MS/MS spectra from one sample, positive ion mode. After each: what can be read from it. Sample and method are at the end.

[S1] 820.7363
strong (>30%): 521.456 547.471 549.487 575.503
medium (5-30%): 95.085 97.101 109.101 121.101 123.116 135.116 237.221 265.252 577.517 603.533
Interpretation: triacylglycerol; TG 48:2; C51H94O6; [M+NH4]+. RT = 1616 s.
Assigned peaks: m/z 603.533 C39H71O4+; m/z 577.517 C37H69O4+; m/z 575.503 C37H67O4+; m/z 549.487 C35H65O4+; m/z 547.471 C35H63O4+; m/z 521.456 C33H61O4+; m/z 265.252 C18H33O+; m/z 237.221 C16H29O+; m/z 135.116 C10H15+; m/z 123.116 C9H15+; m/z 121.101 C9H13+; m/z 109.101 C8H13+; m/z 97.101 C7H13+; m/z 95.085 C7H11+

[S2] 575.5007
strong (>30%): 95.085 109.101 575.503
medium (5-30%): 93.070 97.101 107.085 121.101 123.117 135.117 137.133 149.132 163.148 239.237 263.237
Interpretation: C37H67O4+; most likely C37H68O5 as [M+H-H2O]+. No structure assigned. Confidence 0.95. RT = 1624 s.
Assigned peaks: m/z 575.503 C37H67O4+ precursor; m/z 263.237 C18H31O+; m/z 239.237 C16H31O+; m/z 163.148 C12H19+; m/z 149.132 C11H17+; m/z 137.133 C10H17+; m/z 135.117 C10H15+; m/z 123.117 C9H15+; m/z 121.101 C9H13+; m/z 109.101 C8H13+; m/z 107.085 C8H11+; m/z 97.101 C7H13+; m/z 95.085 C7H11+; m/z 93.070 C7H9+

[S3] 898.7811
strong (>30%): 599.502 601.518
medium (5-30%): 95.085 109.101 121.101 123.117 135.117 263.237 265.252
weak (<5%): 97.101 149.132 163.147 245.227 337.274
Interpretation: Lipid: TG 54:5 (C57H100O6, [M+NH4]+). Sum composition; the individual chains are not resolved. RT = 1627 s.
Assigned peaks: m/z 601.518 C39H69O4+; m/z 599.502 C39H67O4+; m/z 337.274 C21H37O3+; m/z 265.252 C18H33O+; m/z 263.237 C18H31O+; m/z 149.132 C11H17+; m/z 135.117 C10H15+; m/z 123.117 C9H15+; m/z 121.101 C9H13+; m/z 109.101 C8H13+; m/z 97.101 C7H13+; m/z 95.085 C7H11+

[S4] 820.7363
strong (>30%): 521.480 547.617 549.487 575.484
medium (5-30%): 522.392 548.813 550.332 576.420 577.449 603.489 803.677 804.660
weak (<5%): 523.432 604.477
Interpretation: Ion formula C51H98NO6+; adduct and structure open. Confidence 1.00. RT = 1616 s.
Assigned peaks: m/z 549.487 C35H65O4+; m/z 547.617 C39H79+; m/z 522.392 C31H54O6+•

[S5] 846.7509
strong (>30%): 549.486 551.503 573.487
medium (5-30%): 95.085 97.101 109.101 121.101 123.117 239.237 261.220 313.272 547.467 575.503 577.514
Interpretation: Lipid: TG 50:3 (C53H96O6, [M+NH4]+). Sum composition; the individual chains are not resolved. RT = 1635 s.
Assigned peaks: m/z 575.503 C37H67O4+; m/z 573.487 C37H65O4+; m/z 551.503 C35H67O4+; m/z 549.486 C35H65O4+; m/z 261.220 C18H29O+; m/z 239.237 C16H31O+; m/z 123.117 C9H15+; m/z 121.101 C9H13+; m/z 109.101 C8H13+; m/z 97.101 C7H13+; m/z 95.085 C7H11+

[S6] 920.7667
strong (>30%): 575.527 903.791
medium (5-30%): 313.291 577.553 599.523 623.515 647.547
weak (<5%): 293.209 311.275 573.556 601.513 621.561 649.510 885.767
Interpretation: Ion formula C59H102NO6+; adduct and structure open. Confidence 0.99. RT = 1614 s.
Assigned peaks: m/z 647.547 C40H73NO5+•; m/z 599.523 C36H71O6+; m/z 577.553 C38H73O3+

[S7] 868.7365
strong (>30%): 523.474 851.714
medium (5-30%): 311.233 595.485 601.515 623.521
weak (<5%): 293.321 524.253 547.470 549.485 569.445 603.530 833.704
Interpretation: Ion formula C55H98NO6+; adduct and structure open. Confidence 1.00. RT = 1601 s.
Assigned peaks: m/z 851.714 C55H95O6+ (NH3 lost); m/z 623.521 C38H71O6+; m/z 601.515 C39H69O4+

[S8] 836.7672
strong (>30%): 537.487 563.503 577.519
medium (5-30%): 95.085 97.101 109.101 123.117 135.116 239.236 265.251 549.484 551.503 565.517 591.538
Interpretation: triacylglycerol; TG 49:1; C52H98O6; [M+NH4]+. RT = 1666 s.
Assigned peaks: m/z 577.519 C37H69O4+; m/z 565.517 C36H69O4+; m/z 563.503 C36H67O4+; m/z 551.503 C35H67O4+; m/z 549.484 C35H65O4+; m/z 537.487 C34H65O4+; m/z 265.251 C18H33O+; m/z 239.236 C16H31O+; m/z 135.116 C10H15+; m/z 123.117 C9H15+; m/z 109.101 C8H13+; m/z 97.101 C7H13+; m/z 95.085 C7H11+

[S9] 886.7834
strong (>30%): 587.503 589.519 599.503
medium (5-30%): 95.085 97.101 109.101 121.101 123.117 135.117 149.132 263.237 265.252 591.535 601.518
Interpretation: Level 3: TG 53:4 | C56H100O6 | [M+NH4]+. Sum composition; the individual chains are not resolved. RT = 1646 s.
Assigned peaks: m/z 601.518 C39H69O4+; m/z 599.503 C39H67O4+; m/z 591.535 C38H71O4+; m/z 589.519 C38H69O4+; m/z 587.503 C38H67O4+; m/z 265.252 C18H33O+; m/z 263.237 C18H31O+; m/z 149.132 C11H17+; m/z 135.117 C10H15+; m/z 123.117 C9H15+; m/z 121.101 C9H13+; m/z 109.101 C8H13+; m/z 97.101 C7H13+; m/z 95.085 C7H11+

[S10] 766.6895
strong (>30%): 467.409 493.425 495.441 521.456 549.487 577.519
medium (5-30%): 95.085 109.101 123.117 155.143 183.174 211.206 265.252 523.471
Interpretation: triacylglycerol; TG 44:1; C47H88O6; [M+NH4]+. RT = 1584 s.
Assigned peaks: m/z 577.519 C37H69O4+; m/z 549.487 C35H65O4+; m/z 523.471 C33H63O4+; m/z 521.456 C33H61O4+; m/z 495.441 C31H59O4+; m/z 493.425 C31H57O4+; m/z 467.409 C29H55O4+; m/z 265.252 C18H33O+; m/z 211.206 C14H27O+; m/z 183.174 C12H23O+; m/z 155.143 C10H19O+; m/z 123.117 C9H15+; m/z 109.101 C8H13+; m/z 95.085 C7H11+

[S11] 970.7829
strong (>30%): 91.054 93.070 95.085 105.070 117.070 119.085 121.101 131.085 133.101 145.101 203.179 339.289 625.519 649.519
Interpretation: [M+NH4]+ of TG 60:11, C63H100O6 (rule-based lipid annotation). Sum composition; the individual chains are not resolved. RT = 1598 s.
Assigned peaks: m/z 649.519 C43H69O4+; m/z 625.519 C41H69O4+; m/z 339.289 C21H39O3+; m/z 203.179 C15H23+; m/z 145.101 C11H13+; m/z 133.101 C10H13+; m/z 131.085 C10H11+; m/z 121.101 C9H13+; m/z 119.085 C9H11+; m/z 117.070 C9H9+; m/z 105.070 C8H9+; m/z 95.085 C7H11+; m/z 93.070 C7H9+; m/z 91.054 C7H7+

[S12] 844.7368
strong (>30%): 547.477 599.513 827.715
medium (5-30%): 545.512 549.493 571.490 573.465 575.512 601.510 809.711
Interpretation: Ion formula C53H98NO6+; adduct and structure open. Class: Glycerolipids. Confidence 1.00. RT = 1598 s.
Assigned peaks: m/z 827.715 C53H95O6+ (NH3 lost); m/z 571.490 C34H67O6+; m/z 545.512 C33H69O5+

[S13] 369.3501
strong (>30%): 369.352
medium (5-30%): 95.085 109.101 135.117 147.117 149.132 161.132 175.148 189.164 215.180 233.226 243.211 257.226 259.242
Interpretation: Ion formula C27H45+; adduct and structure open. Confidence 1.00. RT = 1661 s.
Assigned peaks: m/z 369.352 C27H45+ precursor; m/z 259.242 C19H31+; m/z 257.226 C19H29+; m/z 243.211 C18H27+; m/z 233.226 C17H29+; m/z 215.180 C16H23+; m/z 189.164 C14H21+; m/z 175.148 C13H19+; m/z 161.132 C12H17+; m/z 149.132 C11H17+; m/z 147.117 C11H15+; m/z 135.117 C10H15+; m/z 109.101 C8H13+; m/z 95.085 C7H11+

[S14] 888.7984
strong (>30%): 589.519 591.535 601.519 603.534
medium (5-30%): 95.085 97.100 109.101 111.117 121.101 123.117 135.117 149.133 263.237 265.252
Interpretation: triacylglycerol; TG 53:3; C56H102O6; [M+NH4]+. Sum composition; the individual chains are not resolved. RT = 1663 s.
Assigned peaks: m/z 603.534 C39H71O4+; m/z 601.519 C39H69O4+; m/z 591.535 C38H71O4+; m/z 589.519 C38H69O4+; m/z 265.252 C18H33O+; m/z 263.237 C18H31O+; m/z 149.133 C11H17+; m/z 135.117 C10H15+; m/z 123.117 C9H15+; m/z 121.101 C9H13+; m/z 111.117 C8H15+; m/z 109.101 C8H13+; m/z 97.100 C7H13+; m/z 95.085 C7H11+

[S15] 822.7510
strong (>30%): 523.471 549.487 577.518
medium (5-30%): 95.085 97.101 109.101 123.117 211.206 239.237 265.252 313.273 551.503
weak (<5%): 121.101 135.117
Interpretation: Lipid: TG 48:1 (C51H96O6, [M+NH4]+). RT = 1657 s.
Assigned peaks: m/z 577.518 C37H69O4+; m/z 551.503 C35H67O4+; m/z 549.487 C35H65O4+; m/z 523.471 C33H63O4+; m/z 313.273 C19H37O3+; m/z 265.252 C18H33O+; m/z 239.237 C16H31O+; m/z 211.206 C14H27O+; m/z 135.117 C10H15+; m/z 123.117 C9H15+; m/z 121.101 C9H13+; m/z 109.101 C8H13+; m/z 97.101 C7H13+; m/z 95.085 C7H11+

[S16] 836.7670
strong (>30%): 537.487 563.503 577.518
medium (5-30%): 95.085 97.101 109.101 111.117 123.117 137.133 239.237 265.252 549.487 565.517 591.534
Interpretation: triacylglycerol; TG 49:1; C52H98O6; [M+NH4]+. RT = 1659 s.
Assigned peaks: m/z 591.534 C38H71O4+; m/z 577.518 C37H69O4+; m/z 565.517 C36H69O4+; m/z 563.503 C36H67O4+; m/z 549.487 C35H65O4+; m/z 537.487 C34H65O4+; m/z 265.252 C18H33O+; m/z 239.237 C16H31O+; m/z 137.133 C10H17+; m/z 123.117 C9H15+; m/z 111.117 C8H15+; m/z 109.101 C8H13+; m/z 97.101 C7H13+; m/z 95.085 C7H11+

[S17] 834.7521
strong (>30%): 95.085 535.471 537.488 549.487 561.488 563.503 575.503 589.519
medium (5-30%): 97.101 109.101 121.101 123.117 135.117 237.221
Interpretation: Lipid: TG 49:2 (C52H96O6, [M+NH4]+). RT = 1633 s.
Assigned peaks: m/z 589.519 C38H69O4+; m/z 575.503 C37H67O4+; m/z 563.503 C36H67O4+; m/z 561.488 C36H65O4+; m/z 549.487 C35H65O4+; m/z 537.488 C34H65O4+; m/z 535.471 C34H63O4+; m/z 237.221 C16H29O+; m/z 135.117 C10H15+; m/z 123.117 C9H15+; m/z 121.101 C9H13+; m/z 109.101 C8H13+; m/z 97.101 C7H13+; m/z 95.085 C7H11+

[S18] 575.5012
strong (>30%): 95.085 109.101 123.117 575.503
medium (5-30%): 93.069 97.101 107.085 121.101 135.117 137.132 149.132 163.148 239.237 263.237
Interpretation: Ion formula C37H67O4+; adduct and structure open. Class: Glycerolipids. Confidence 0.99. RT = 1652 s.
Assigned peaks: m/z 575.503 C37H67O4+ precursor; m/z 263.237 C18H31O+; m/z 239.237 C16H31O+; m/z 163.148 C12H19+; m/z 149.132 C11H17+; m/z 137.132 C10H17+; m/z 135.117 C10H15+; m/z 123.117 C9H15+; m/z 121.101 C9H13+; m/z 109.101 C8H13+; m/z 107.085 C8H11+; m/z 97.101 C7H13+; m/z 95.085 C7H11+; m/z 93.069 C7H9+

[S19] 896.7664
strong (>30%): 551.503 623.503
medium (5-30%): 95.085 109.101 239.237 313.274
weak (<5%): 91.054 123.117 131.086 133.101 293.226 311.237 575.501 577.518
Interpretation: Level 3: TG 54:6 | C57H98O6 | [M+NH4]+. Sum composition; the individual chains are not resolved. RT = 1631 s.
Assigned peaks: m/z 623.503 C41H67O4+; m/z 577.518 C37H69O4+; m/z 551.503 C35H67O4+; m/z 313.274 C19H37O3+; m/z 311.237 C22H31O+; m/z 293.226 C22H29+; m/z 239.237 C16H31O+; m/z 131.086 C10H11+; m/z 123.117 C9H15+; m/z 109.101 C8H13+; m/z 95.085 C7H11+

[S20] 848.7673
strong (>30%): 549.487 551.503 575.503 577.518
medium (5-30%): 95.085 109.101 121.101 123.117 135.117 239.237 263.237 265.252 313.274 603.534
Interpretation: Level 3: TG 50:2 | C53H98O6 | [M+NH4]+. Sum composition; the individual chains are not resolved. RT = 1665 s.
Assigned peaks: m/z 603.534 C39H71O4+; m/z 577.518 C37H69O4+; m/z 575.503 C37H67O4+; m/z 551.503 C35H67O4+; m/z 549.487 C35H65O4+; m/z 313.274 C19H37O3+; m/z 265.252 C18H33O+; m/z 263.237 C18H31O+; m/z 239.237 C16H31O+; m/z 135.117 C10H15+; m/z 123.117 C9H15+; m/z 121.101 C9H13+; m/z 109.101 C8H13+; m/z 95.085 C7H11+

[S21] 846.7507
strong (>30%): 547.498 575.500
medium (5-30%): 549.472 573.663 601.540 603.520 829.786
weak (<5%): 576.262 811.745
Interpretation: Ion formula C53H100NO6+; adduct and structure open. Confidence 0.91. RT = 1618 s.
Assigned peaks: m/z 601.540 C36H73O6+; m/z 575.500 C37H67O4+; m/z 547.498 C35H65NO3+•

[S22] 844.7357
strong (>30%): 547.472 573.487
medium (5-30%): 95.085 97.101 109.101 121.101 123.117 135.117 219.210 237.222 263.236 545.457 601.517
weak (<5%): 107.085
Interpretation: [M+NH4]+ of TG 50:4, C53H94O6 (rule-based lipid annotation). Only the total of carbons and double bonds is known. RT = 1589 s.
Assigned peaks: m/z 601.517 C39H69O4+; m/z 573.487 C37H65O4+; m/z 547.472 C35H63O4+; m/z 545.457 C35H61O4+; m/z 263.236 C18H31O+; m/z 237.222 C16H29O+; m/z 219.210 C16H27+; m/z 135.117 C10H15+; m/z 123.117 C9H15+; m/z 121.101 C9H13+; m/z 109.101 C8H13+; m/z 107.085 C8H11+; m/z 97.101 C7H13+; m/z 95.085 C7H11+

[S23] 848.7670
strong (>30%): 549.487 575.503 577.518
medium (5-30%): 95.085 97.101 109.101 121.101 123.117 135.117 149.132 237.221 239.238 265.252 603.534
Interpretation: Level 3: TG 50:2 | C53H98O6 | [M+NH4]+. Only the total of carbons and double bonds is known. RT = 1645 s.
Assigned peaks: m/z 603.534 C39H71O4+; m/z 577.518 C37H69O4+; m/z 575.503 C37H67O4+; m/z 549.487 C35H65O4+; m/z 265.252 C18H33O+; m/z 239.238 C16H31O+; m/z 237.221 C16H29O+; m/z 149.132 C11H17+; m/z 135.117 C10H15+; m/z 123.117 C9H15+; m/z 121.101 C9H13+; m/z 109.101 C8H13+; m/z 97.101 C7H13+; m/z 95.085 C7H11+

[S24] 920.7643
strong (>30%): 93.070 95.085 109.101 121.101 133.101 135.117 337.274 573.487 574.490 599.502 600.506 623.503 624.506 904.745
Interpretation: triacylglycerol; TG 56:8; C59H98O6; [M+NH4]+. Sum composition; the individual chains are not resolved. RT = 1587 s.
Assigned peaks: m/z 623.503 C41H67O4+; m/z 599.502 C39H67O4+; m/z 573.487 C37H65O4+; m/z 337.274 C21H37O3+; m/z 135.117 C10H15+; m/z 133.101 C10H13+; m/z 121.101 C9H13+; m/z 109.101 C8H13+; m/z 95.085 C7H11+; m/z 93.070 C7H9+

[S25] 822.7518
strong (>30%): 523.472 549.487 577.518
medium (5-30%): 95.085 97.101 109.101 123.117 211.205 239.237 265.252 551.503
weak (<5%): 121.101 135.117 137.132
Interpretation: [M+NH4]+ of TG 48:1, C51H96O6 (rule-based lipid annotation). Sum composition; the individual chains are not resolved. RT = 1646 s.
Assigned peaks: m/z 577.518 C37H69O4+; m/z 551.503 C35H67O4+; m/z 549.487 C35H65O4+; m/z 523.472 C33H63O4+; m/z 265.252 C18H33O+; m/z 239.237 C16H31O+; m/z 211.205 C14H27O+; m/z 137.132 C10H17+; m/z 135.117 C10H15+; m/z 123.117 C9H15+; m/z 121.101 C9H13+; m/z 109.101 C8H13+; m/z 97.101 C7H13+; m/z 95.085 C7H11+

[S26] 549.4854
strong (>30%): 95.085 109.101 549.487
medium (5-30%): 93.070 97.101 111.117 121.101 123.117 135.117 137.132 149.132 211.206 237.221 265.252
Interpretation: Ion formula C35H65O4+; adduct and structure open. Confidence 0.99. RT = 1650 s.
Assigned peaks: m/z 549.487 C35H65O4+ precursor; m/z 265.252 C18H33O+; m/z 237.221 C16H29O+; m/z 211.206 C14H27O+; m/z 149.132 C11H17+; m/z 137.132 C10H17+; m/z 135.117 C10H15+; m/z 123.117 C9H15+; m/z 121.101 C9H13+; m/z 111.117 C8H15+; m/z 109.101 C8H13+; m/z 97.101 C7H13+; m/z 95.085 C7H11+; m/z 93.070 C7H9+

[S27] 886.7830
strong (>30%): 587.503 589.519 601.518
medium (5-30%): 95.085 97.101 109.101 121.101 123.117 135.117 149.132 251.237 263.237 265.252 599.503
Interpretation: [M+NH4]+ of TG 53:4, C56H100O6 (rule-based lipid annotation). Only the total of carbons and double bonds is known. RT = 1637 s.
Assigned peaks: m/z 601.518 C39H69O4+; m/z 599.503 C39H67O4+; m/z 589.519 C38H69O4+; m/z 587.503 C38H67O4+; m/z 265.252 C18H33O+; m/z 263.237 C18H31O+; m/z 251.237 C17H31O+; m/z 149.132 C11H17+; m/z 135.117 C10H15+; m/z 123.117 C9H15+; m/z 121.101 C9H13+; m/z 109.101 C8H13+; m/z 97.101 C7H13+; m/z 95.085 C7H11+

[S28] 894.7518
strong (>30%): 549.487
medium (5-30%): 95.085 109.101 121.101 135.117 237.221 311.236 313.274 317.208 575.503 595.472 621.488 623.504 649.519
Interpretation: Lipid: TG 54:7 (C57H96O6, [M+NH4]+). Sum composition; the individual chains are not resolved. RT = 1603 s.
Assigned peaks: m/z 649.519 C43H69O4+; m/z 623.504 C41H67O4+; m/z 621.488 C41H65O4+; m/z 595.472 C39H63O4+; m/z 575.503 C37H67O4+; m/z 549.487 C35H65O4+; m/z 313.274 C19H37O3+; m/z 311.236 C22H31O+; m/z 237.221 C16H29O+; m/z 135.117 C10H15+; m/z 121.101 C9H13+; m/z 109.101 C8H13+; m/z 95.085 C7H11+

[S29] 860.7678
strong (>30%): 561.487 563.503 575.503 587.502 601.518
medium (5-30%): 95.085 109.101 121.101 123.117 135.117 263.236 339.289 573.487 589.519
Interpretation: triacylglycerol; TG 51:3; C54H98O6; [M+NH4]+. Only the total of carbons and double bonds is known. RT = 1644 s.
Assigned peaks: m/z 601.518 C39H69O4+; m/z 589.519 C38H69O4+; m/z 587.502 C38H67O4+; m/z 575.503 C37H67O4+; m/z 573.487 C37H65O4+; m/z 563.503 C36H67O4+; m/z 561.487 C36H65O4+; m/z 339.289 C21H39O3+; m/z 263.236 C18H31O+; m/z 135.117 C10H15+; m/z 123.117 C9H15+; m/z 121.101 C9H13+; m/z 109.101 C8H13+; m/z 95.085 C7H11+

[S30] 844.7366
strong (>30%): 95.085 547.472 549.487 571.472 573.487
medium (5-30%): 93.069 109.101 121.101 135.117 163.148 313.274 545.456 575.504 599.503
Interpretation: [M+NH4]+ of TG 50:4, C53H94O6 (rule-based lipid annotation). RT = 1606 s.
Assigned peaks: m/z 599.503 C39H67O4+; m/z 575.504 C37H67O4+; m/z 573.487 C37H65O4+; m/z 571.472 C37H63O4+; m/z 549.487 C35H65O4+; m/z 547.472 C35H63O4+; m/z 545.456 C35H61O4+; m/z 313.274 C19H37O3+; m/z 163.148 C12H19+; m/z 135.117 C10H15+; m/z 121.101 C9H13+; m/z 109.101 C8H13+; m/z 95.085 C7H11+; m/z 93.069 C7H9+

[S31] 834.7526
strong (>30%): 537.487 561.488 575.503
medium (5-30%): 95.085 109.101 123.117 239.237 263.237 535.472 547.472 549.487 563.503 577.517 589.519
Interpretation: Lipid: TG 49:2 (C52H96O6, [M+NH4]+). RT = 1641 s.
Assigned peaks: m/z 589.519 C38H69O4+; m/z 577.517 C37H69O4+; m/z 575.503 C37H67O4+; m/z 563.503 C36H67O4+; m/z 561.488 C36H65O4+; m/z 549.487 C35H65O4+; m/z 547.472 C35H63O4+; m/z 537.487 C34H65O4+; m/z 535.472 C34H63O4+; m/z 263.237 C18H31O+; m/z 239.237 C16H31O+; m/z 123.117 C9H15+; m/z 109.101 C8H13+; m/z 95.085 C7H11+

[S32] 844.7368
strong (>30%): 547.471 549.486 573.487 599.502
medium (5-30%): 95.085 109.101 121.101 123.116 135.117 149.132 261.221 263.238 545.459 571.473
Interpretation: Lipid: TG 50:4 (C53H94O6, [M+NH4]+). Sum composition; the individual chains are not resolved. RT = 1598 s.
Assigned peaks: m/z 599.502 C39H67O4+; m/z 573.487 C37H65O4+; m/z 571.473 C37H63O4+; m/z 549.486 C35H65O4+; m/z 547.471 C35H63O4+; m/z 263.238 C18H31O+; m/z 261.221 C18H29O+; m/z 149.132 C11H17+; m/z 135.117 C10H15+; m/z 123.116 C9H15+; m/z 121.101 C9H13+; m/z 109.101 C8H13+; m/z 95.085 C7H11+

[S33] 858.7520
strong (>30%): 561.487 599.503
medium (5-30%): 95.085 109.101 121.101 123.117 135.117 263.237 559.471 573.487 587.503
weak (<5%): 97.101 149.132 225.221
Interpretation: Level 3: TG 51:4 | C54H96O6 | [M+NH4]+. Sum composition; the individual chains are not resolved. RT = 1610 s.
Assigned peaks: m/z 599.503 C39H67O4+; m/z 587.503 C38H67O4+; m/z 573.487 C37H65O4+; m/z 561.487 C36H65O4+; m/z 559.471 C36H63O4+; m/z 263.237 C18H31O+; m/z 225.221 C15H29O+; m/z 149.132 C11H17+; m/z 135.117 C10H15+; m/z 123.117 C9H15+; m/z 121.101 C9H13+; m/z 109.101 C8H13+; m/z 97.101 C7H13+; m/z 95.085 C7H11+

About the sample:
Organism or sample type: Homo sapiens
Material: plasma
Method: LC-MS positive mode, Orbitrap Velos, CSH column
Extract: modified Folch chloroform/methanol
Data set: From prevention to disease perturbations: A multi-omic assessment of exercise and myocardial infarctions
